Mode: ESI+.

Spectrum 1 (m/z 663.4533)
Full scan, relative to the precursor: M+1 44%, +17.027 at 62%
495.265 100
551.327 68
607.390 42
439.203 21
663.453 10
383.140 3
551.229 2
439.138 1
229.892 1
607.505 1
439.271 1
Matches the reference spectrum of Tris(2,4-di-tert-butylphenyl)phosphate. Formula C42H63O4P, ion [M+H]+, structure c1c(C(C)(C)C)ccc(OP(=O)(Oc2ccc(C(C)(C)C)cc2C(C)(C)C)Oc2ccc(C(C)(C)C)cc2C(C)(C)C)c1C(C)(C)C. (Organic acids and derivatives > Organic phosphoric acids and derivatives). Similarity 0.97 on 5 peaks. It comes off at 0.3 min. CE 25.
Annotated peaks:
383.140 C22H24O4P+
439.203 C26H32O4P+
495.265 C30H40O4P+
551.327 C34H48O4P+
607.390 C38H56O4P+ (loss of C4H8)
663.453 precursor

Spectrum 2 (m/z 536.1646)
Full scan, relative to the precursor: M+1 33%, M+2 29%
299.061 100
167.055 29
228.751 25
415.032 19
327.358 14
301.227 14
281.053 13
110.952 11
No confident match or formula. It comes off at 0.7 min. CE 25.

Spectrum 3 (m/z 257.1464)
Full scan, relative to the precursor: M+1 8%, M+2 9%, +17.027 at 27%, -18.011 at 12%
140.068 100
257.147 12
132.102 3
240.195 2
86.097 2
The ion is C10H22N2NaO4+. This ion alone may not settle the call. Confidence 0.93. It comes off at 1.0 min. CE 25.
Annotated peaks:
140.068 C5H11NNaO2+
257.147 precursor

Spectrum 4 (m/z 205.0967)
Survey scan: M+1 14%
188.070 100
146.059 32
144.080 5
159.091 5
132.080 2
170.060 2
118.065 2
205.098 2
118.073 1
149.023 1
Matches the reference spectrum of Tryptophan. Formula C11H12N2O2, ion [M+H]+, structure O=C(O)C(N)Cc1c[nH]c2ccccc12. Ambiguous: O=C(O)CNCc1c[nH]c2ccccc12 fits too. Belongs to Organoheterocyclic compounds > Indoles and derivatives. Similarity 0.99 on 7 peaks. It comes off at 1.0 min. CE 25.
Annotated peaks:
118.065 C8H8N+ (loss of C3H5NO2)
132.080 C9H10N+ (loss of C2H3NO2)
144.080 C10H10N+ (loss of CH3NO2)
146.059 C9H8NO+ (loss of C2H5NO)
159.091 C10H11N2+ (loss of CH2O2)
170.060 C11H8NO+ (loss of H2O + NH3)
188.070 C11H10NO2+ (loss of NH3)
205.098 precursor

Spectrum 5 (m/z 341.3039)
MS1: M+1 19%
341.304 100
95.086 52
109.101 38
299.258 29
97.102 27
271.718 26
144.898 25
The ion is C21H41O3+. Confidence 0.94. It comes off at 0.3 min. CE 25.
Annotated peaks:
95.086 C7H11+
97.102 C7H13+
109.101 C8H13+
299.258 C18H35O3+ (loss of C3H6)
341.304 precursor

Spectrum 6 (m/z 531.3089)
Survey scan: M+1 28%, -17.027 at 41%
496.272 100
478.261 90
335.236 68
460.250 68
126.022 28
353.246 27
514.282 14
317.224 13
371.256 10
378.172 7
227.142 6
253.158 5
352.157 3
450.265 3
C26H47N2O7S+; most likely C26H43NO7S as [M+NH4]+. No structure assigned. Class: Steroids and steroid derivatives. Confidence 0.94. It comes off at 1.1 min. CE 25.
Possible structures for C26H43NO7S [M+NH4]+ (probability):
CC(CCC(=O)NCCS(=O)(=O)O)C1CCC2C3C(=O)C(O)C4CC(O)CCC4(C)C3CCC12C (in silico) 14%
7-oxo-taurodeoxycholate, CC(CCC(=O)NCCS(=O)(=O)O)C1CCC2C3C(=O)CC4CC(O)CCC4(C)C3CC(O)C12C 14%
something else 72%
Annotated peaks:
126.022 C2H8NO3S+
227.142 C16H19O+
317.224 C19H29N2O2+
335.236 C16H35N2O3S+
353.246 C16H37N2O4S+
371.256 C19H35N2O5+
460.250 C23H40O7S+•
478.261 C26H40NO5S+ (loss of 2 H2O + NH3)
496.272 C26H42NO6S+ (loss of H2O + NH3)
514.282 C26H44NO7S+ (loss of NH3)

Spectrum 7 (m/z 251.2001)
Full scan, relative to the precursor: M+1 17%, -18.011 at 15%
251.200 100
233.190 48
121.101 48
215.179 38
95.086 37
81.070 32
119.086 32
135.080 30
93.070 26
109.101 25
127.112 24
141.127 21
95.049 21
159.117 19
The ion is C16H27O2+. Confidence 1.00. It comes off at 0.9 min. CE 25.
Annotated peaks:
81.070 C6H9+
93.070 C7H9+
95.049 C6H7O+
95.086 C7H11+
109.101 C8H13+
119.086 C9H11+
121.101 C9H13+
127.112 C8H15O+
135.080 C9H11O+
141.127 C9H17O+
215.179 C16H23+ (loss of 2 H2O)
233.190 C16H25O+ (loss of H2O)
251.200 precursor

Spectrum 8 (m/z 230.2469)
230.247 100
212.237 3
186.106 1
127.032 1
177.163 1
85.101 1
The ion is C14H32NO+. Confidence 0.94. It comes off at 1.2 min. CE 25.
Possible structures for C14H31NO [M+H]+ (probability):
14-aminotetradecan-1-ol, NCCCCCCCCCCCCCCO 12%
1-(dimethylamino)dodecan-2-ol, CCCCCCCCCCC(O)CN(C)C 5%
something else 83%
Annotated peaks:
85.101 C6H13+
212.237 C14H30N+ (loss of H2O)
230.247 precursor

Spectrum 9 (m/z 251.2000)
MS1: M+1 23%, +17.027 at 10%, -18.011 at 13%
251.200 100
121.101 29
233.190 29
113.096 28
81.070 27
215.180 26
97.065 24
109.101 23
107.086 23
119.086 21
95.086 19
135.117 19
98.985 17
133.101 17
The ion is C16H27O2+. Confidence 1.00. It comes off at 0.1 min. CE 25.
Annotated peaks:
81.070 C6H9+
95.086 C7H11+
97.065 C6H9O+
107.086 C8H11+
109.101 C8H13+
113.096 C7H13O+
119.086 C9H11+
121.101 C9H13+
133.101 C10H13+
135.117 C10H15+
215.180 C16H23+ (loss of 2 H2O)
233.190 C16H25O+ (loss of H2O)
251.200 precursor

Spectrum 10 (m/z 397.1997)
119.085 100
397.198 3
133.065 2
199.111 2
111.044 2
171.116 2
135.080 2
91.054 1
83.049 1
The ion is C24H29O5+. Confidence 0.96. It comes off at 1.2 min. CE 25.
Possible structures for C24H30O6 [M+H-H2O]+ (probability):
Dimethyldibenzylidene sorbitol, Cc1ccc(C2OC3COC(c4ccc(C)c(C)c4)OC3C(C(O)CO)O2)cc1C 21%
Cc1ccc(C)c(C2OC3COC(c4cc(C)ccc4C)OC3C(C(O)CO)O2)c1 7%
something else 72%
Annotated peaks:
119.085 C9H11+
397.198 precursor

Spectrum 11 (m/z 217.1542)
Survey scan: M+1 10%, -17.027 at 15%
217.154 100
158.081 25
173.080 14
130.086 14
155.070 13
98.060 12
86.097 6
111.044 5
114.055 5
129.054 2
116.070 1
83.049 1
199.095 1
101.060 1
The ion is C10H21N2O3+. This ion alone may not settle the call. Confidence 0.90. It comes off at 0.9 min. CE 25.
Annotated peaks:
83.049 C5H7O+
86.097 C5H12N+
98.060 C5H8NO+
101.060 C5H9O2+
111.044 C6H7O2+
114.055 C5H8NO2+
116.070 C5H10NO2+
129.054 C6H9O3+ (loss of C4H12N2)
130.086 C6H12NO2+ (loss of C4H9NO)
158.081 C7H12NO3+ (loss of C3H9N)
217.154 precursor

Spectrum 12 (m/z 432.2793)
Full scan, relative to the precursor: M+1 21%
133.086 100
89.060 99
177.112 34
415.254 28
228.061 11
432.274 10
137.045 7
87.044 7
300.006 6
Nonaethylene glycol, OCCOCCOCCOCCOCCOCCOCCOCCOCCO or a close isomer (C18H38O10, [M+NH4]+). Class: Organooxygen compounds. Confidence 0.93. It comes off at 0.9 min. CE 25.
Possible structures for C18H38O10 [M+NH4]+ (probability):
Nonaethylene glycol, OCCOCCOCCOCCOCCOCCOCCOCCOCCO 48%
something else 52%
Annotated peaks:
87.044 C4H7O2+
89.060 C4H9O2+
133.086 C6H13O3+
137.045 C4H9O5+
177.112 C8H17O4+
415.254 C18H39O10+ (loss of NH3)

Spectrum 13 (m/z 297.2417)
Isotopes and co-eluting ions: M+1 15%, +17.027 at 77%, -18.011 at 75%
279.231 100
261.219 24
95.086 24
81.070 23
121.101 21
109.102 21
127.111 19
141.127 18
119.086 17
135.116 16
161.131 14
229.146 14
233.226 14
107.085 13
The ion is C18H33O3+. Confidence 1.00. It comes off at 0.4 min. CE 25.
Annotated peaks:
81.070 C6H9+
95.086 C7H11+
107.085 C8H11+
109.102 C8H13+
119.086 C9H11+
121.101 C9H13+
127.111 C8H15O+
135.116 C10H15+
141.127 C9H17O+
279.231 C18H31O2+ (loss of H2O)

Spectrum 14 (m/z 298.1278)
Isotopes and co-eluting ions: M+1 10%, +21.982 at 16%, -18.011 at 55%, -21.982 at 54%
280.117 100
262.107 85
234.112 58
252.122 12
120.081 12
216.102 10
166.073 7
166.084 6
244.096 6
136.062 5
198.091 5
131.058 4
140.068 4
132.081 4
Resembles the [M+H]+ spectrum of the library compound (O=CC(NC(Cc1ccccc1)C(=O)O)C(O)C(O)C(O)CO, m/z 328.1391); the precursor differs by -CH2O. (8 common, 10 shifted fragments) Ion C14H20NO6+, neutral C14H19NO6. The formula is firmer than the structure. It comes off at 1.0 min. CE 25.
Annotated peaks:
120.081 C8H10N+
132.081 C9H10N+
198.091 C13H12NO+
216.102 C13H14NO2+ (loss of CH6O4)
234.112 C13H16NO3+ (loss of CH2O2 + H2O)
252.122 C13H18NO4+ (loss of CH2O2)
262.107 C14H16NO4+ (loss of 2 H2O)
280.117 C14H18NO5+ (loss of H2O)

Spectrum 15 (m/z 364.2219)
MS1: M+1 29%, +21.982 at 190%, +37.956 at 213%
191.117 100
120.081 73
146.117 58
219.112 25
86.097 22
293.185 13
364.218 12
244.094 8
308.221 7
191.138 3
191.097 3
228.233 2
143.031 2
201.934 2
C19H30N3O4+; most likely C19H29N3O4 as [M+H]+. No structure assigned. Class: Polypeptides. Confidence 0.99. It comes off at 1.0 min. CE 25.
Possible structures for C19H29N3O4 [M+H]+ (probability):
COC(=O)C(CC(C)C)NC(=O)C(Cc1ccccc1)NC(=O)C(C)N (in silico) 14%
something else 86%
Annotated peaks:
86.097 C5H12N+
120.081 C8H10N+
146.117 C7H16NO2+
191.117 C11H15N2O+
219.112 C12H15N2O2+

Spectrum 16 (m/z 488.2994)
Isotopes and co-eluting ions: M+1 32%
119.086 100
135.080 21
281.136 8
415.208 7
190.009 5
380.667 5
The ion is C28H42NO6+. Confidence 0.96. It comes off at 1.2 min. CE 25.
Annotated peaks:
119.086 C9H11+
135.080 C9H11O+

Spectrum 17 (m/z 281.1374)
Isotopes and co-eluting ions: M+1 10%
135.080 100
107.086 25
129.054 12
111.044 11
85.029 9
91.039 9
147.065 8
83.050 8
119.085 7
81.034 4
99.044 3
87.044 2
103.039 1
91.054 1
The ion is C15H21O5+. Confidence 0.99. It comes off at 1.2 min. CE 25.
Possible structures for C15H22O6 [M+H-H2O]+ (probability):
Cc1ccc(C2OC(CO)C(O)C(C(O)CO)O2)cc1C 9%
Cc1ccc(C2OCC(O)C(C(O)C(O)CO)O2)c(C)c1 5%
something else 86%
Annotated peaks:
83.050 C5H7O+
85.029 C4H5O2+
91.039 C3H7O3+
107.086 C8H11+
111.044 C6H7O2+
119.085 C9H11+
129.054 C6H9O3+
135.080 C9H11O+
147.065 C6H11O4+

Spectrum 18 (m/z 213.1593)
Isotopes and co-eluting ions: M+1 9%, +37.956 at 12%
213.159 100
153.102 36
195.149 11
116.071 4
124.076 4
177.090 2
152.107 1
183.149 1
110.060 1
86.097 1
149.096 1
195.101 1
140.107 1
The ion is C11H21N2O2+. Confidence 0.99. It comes off at 0.9 min. CE 25.
Annotated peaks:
116.071 C5H10NO2+ (loss of C6H11N)
124.076 C7H10NO+ (loss of C4H11NO)
153.102 C8H13N2O+ (loss of C3H8O)
195.149 C11H19N2O+ (loss of H2O)
213.159 precursor

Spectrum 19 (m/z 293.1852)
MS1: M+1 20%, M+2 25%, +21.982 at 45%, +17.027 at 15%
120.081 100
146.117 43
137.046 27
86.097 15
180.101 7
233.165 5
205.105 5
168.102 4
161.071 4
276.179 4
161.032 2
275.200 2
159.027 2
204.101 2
C16H25N2O3+; most likely C16H24N2O3 as [M+H]+. No structure assigned. Class: Carboxylic acids and derivatives. Confidence 0.96. It comes off at 1.1 min. CE 25.
Possible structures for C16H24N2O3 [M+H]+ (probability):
COC(=O)C(CC(C)C)NC(=O)C(N)Cc1ccccc1 46%
COC(=O)C(Cc1ccccc1)NC(=O)C(N)CC(C)C 7%
CCC(C)C(NC(=O)C(N)Cc1ccccc1)C(=O)OC (in silico) 3%
something else 44%
Annotated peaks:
86.097 C5H12N+
120.081 C8H10N+
146.117 C7H16NO2+
161.071 C9H9N2O+
168.102 C9H14NO2+
180.101 C10H14NO2+
233.165 C14H21N2O+ (loss of C2H4O2)

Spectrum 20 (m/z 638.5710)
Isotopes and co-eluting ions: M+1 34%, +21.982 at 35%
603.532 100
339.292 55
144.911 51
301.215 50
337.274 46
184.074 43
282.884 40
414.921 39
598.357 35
The ion is best explained as C39H76NO5+. It comes off at 0.2 min. CE 25.
Annotated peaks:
184.074 C9H12O4+•
337.274 C21H37O3+
339.292 C24H37N+•

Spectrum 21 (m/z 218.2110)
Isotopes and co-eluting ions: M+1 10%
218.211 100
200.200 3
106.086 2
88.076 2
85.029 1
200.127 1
The ion is C12H28NO2+. Confidence 0.99. It comes off at 1.0 min. CE 25.
Possible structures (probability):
Dodecanoic acid, CCCCCCCCCCCC(=O)O as [M+NH4]+ 30%
2-[2-hydroxyethyl(octyl)amino]ethanol, CCCCCCCCN(CCO)CCO as [M+H]+ 18%
something else 52%
Annotated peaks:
88.076 C4H10NO+
106.086 C4H12NO2+
200.200 C12H26NO+ (loss of H2O)
218.211 precursor

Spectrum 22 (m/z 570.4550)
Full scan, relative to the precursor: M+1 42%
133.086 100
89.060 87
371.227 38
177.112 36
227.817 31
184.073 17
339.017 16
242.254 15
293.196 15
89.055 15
C29H64NO9+; most likely C29H60O9 as [M+NH4]+. No structure assigned. Class: Organooxygen compounds. Confidence 0.91. It comes off at 0.5 min. CE 25.
Possible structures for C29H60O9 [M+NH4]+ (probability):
CCCCCCCCCCCC(C)OCCOCCOCCOCCOCCOCCOCCOCCO 26%
CCCCCCCCCCCCCOCCOCCOCCOCCOCCOCCOCCOCCO 14%
CCCCCCCCCCC(CC)OCCOCCOCCOCCOCCOCCOCCOCCO (in silico) 4%
CCCCCCC(CCCCCC)OCCOCCOCCOCCOCCOCCOCCOCCO (in silico) 3%
something else 53%
Annotated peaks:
89.060 C4H9O2+
133.086 C6H13O3+
177.112 C8H17O4+
184.073 C9H12O4+•
293.196 C14H29O6+
371.227 C16H35O9+

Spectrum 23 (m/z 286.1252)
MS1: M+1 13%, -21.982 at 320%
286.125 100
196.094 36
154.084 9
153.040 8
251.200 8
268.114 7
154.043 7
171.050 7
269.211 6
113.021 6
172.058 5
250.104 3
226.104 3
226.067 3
C11H21NNaO6+; most likely C11H21NO6 as [M+Na]+. No structure assigned. Class: Carboxylic acids and derivatives. This ion alone may not settle the call. Confidence 0.92. It comes off at 1.0 min. CE 25.
Annotated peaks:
113.021 C3H6NaO3+
153.040 C4H9O6+
154.084 C6H13NNaO2+
172.058 C5H11NNaO4+
196.094 C8H15NNaO3+ (loss of C3H6O3)
286.125 precursor

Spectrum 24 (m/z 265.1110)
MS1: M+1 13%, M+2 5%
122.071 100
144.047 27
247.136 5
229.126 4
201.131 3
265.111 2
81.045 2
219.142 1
The ion is C12H17N4OS+. Class: Diazines. Confidence 1.00. It comes off at 1.0 min. CE 25.
Annotated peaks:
122.071 C6H8N3+
144.047 C6H10NOS+
265.111 precursor

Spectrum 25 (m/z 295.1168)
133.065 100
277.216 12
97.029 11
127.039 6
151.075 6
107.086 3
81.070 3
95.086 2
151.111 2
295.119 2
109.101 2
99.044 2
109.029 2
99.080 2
The ion is C15H19O6+. Confidence 1.00. It comes off at 1.2 min. CE 25.
Annotated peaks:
97.029 C5H5O2+
127.039 C6H7O3+
133.065 C9H9O+
151.075 C9H11O2+
295.119 precursor

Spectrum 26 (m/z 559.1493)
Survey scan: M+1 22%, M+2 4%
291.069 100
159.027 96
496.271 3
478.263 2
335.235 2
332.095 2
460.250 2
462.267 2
The ion is C20H24N8NaO10+. This ion alone may not settle the call. Confidence 0.96. It comes off at 1.0 min. CE 25.

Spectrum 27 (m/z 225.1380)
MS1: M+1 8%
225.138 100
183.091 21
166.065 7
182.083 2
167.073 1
C15H17N2+; most likely C15H16N2 as [M+H]+. No structure assigned. Confidence 0.99. It comes off at 1.2 min. CE 25.
Annotated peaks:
166.065 C12H8N+ (loss of C3H9N)
182.083 C12H10N2+•
183.091 C12H11N2+ (loss of C3H6)
225.138 precursor

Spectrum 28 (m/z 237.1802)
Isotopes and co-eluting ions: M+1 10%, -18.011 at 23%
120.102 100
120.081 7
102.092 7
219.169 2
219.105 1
The ion is C10H25N2O4+. Confidence 0.95. It comes off at 1.0 min. CE 25.
Annotated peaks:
102.092 C5H12NO+
120.081 C8H10N+
120.102 C5H14NO2+

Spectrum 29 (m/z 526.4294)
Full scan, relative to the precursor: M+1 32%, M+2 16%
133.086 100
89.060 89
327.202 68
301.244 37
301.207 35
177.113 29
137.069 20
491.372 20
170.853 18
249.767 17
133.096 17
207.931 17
The ion is C27H60NO8+. Class: Organooxygen compounds. Confidence 0.99. It comes off at 0.8 min. CE 25.
Annotated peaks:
327.202 C14H31O8+

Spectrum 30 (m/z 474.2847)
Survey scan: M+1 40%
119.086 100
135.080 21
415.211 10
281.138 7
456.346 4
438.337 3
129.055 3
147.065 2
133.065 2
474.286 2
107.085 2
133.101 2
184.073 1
The ion is C27H40NO6+. Confidence 0.91. It comes off at 1.2 min. CE 25.
Annotated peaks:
119.086 C9H11+
135.080 C9H11O+
281.138 C15H21O5+
415.211 C24H31O6+ (loss of C3H9N)
474.286 precursor

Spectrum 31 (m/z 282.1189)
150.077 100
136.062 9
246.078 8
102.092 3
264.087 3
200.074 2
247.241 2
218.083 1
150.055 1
The ion is C11H16N5O4+. Confidence 0.95. It comes off at 1.0 min. CE 25.
Annotated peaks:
136.062 C5H6N5+
150.077 C6H8N5+

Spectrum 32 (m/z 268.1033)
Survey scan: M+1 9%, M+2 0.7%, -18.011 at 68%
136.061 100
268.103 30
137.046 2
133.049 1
The ion is C10H14N5O4+. Confidence 0.95. It comes off at 1.0 min. CE 25.
Possible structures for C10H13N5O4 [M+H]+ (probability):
Adenosine, Nc1ncnc2c1ncn2C1OC(CO)C(O)C1O 32%
2-(6-aminopurin-9-yl)oxane-3,4,5-triol, Nc1ncnc2c1ncn2C1OCC(O)C(O)C1O 3%
2-(6-aminopurin-9-yl)-5-methoxyoxolane-3,4-diol, COC1OC(n2cnc3c(N)ncnc32)C(O)C1O 3%
something else 62%
Annotated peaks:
136.061 C5H6N5+
268.103 precursor

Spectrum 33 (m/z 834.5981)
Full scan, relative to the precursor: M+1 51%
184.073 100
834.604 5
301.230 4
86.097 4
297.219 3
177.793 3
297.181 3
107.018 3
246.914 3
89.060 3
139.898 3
phosphatidylcholine; PC 40:6; C48H84NO8P; [M+H]+. It comes off at 0.8 min. CE 25.
Annotated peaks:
184.073 C5H15NO4P+
834.604 precursor

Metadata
Species: Mus musculus
Mass spectrometer: Thermo Q Exactive Plus Orbitrap
Run details: material: liver; genotype: wild type; treatment: 24 h fasting, no NAC; method: positive mode, reversed phase C18; chromatography: Reversed phase; ACQUITY UPLC CSH C18 (100 x 2.1mm,1.7um)
Data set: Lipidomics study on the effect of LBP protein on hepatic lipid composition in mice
